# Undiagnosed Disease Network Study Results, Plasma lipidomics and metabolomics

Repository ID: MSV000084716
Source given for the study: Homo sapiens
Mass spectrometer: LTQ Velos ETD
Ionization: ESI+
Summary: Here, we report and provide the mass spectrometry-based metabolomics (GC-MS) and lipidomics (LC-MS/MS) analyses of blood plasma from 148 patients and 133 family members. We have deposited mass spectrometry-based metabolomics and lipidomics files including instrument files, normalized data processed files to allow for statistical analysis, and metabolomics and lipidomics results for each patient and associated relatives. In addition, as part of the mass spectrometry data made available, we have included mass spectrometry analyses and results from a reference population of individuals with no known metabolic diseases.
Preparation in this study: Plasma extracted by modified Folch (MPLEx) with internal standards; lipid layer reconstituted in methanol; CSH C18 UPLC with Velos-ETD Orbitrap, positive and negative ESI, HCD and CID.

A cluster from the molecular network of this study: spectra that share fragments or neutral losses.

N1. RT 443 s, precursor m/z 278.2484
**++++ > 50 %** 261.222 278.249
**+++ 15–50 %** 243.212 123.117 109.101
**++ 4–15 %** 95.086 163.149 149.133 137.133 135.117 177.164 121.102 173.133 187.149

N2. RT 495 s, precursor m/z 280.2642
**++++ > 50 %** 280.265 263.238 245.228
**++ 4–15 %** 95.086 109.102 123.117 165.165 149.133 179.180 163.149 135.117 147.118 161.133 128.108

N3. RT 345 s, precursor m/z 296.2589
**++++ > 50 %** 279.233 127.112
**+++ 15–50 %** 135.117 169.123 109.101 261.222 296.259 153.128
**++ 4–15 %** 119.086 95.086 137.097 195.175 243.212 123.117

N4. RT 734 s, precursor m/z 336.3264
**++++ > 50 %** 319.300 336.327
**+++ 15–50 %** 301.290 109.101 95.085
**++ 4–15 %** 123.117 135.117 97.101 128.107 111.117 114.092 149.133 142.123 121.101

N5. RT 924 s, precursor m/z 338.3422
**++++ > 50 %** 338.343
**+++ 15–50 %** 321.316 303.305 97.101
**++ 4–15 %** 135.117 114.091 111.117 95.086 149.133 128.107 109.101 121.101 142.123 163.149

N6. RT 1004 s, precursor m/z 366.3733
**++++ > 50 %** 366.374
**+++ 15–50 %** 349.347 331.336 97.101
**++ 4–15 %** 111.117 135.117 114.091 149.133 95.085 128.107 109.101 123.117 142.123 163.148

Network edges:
N6 vs N5: delta m/z 28.031, +C2H4
N5 vs N2: delta m/z 58.078, +C4H10
N2 vs N1: delta m/z 2.016, +H2
N4 vs N2: delta m/z 56.062, +C4H8
N3 vs N2: delta m/z 15.995, +O

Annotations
N5: Neutral losses: H3N (ammonia) to 321.316. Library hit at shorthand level: FA 22:1 amide | C22H43NO | [M+H]+. The chain is known only by its carbons and double bonds. Class: fatty acid amide.
N6: C24H48NO+; most likely C24H47NO as [M+H]+. No structure assigned. Class: Fatty Acyls.
N2: Ion formula C18H34NO+; adduct and structure open.
N1: Ion formula C18H32NO+; adduct and structure open.
N4: Peaks explained: 319.300 C22H39O+, 301.290 C22H37+. Ion formula C22H42NO+; adduct and structure open.
N3: Ion formula C18H34NO2+; adduct and structure open.
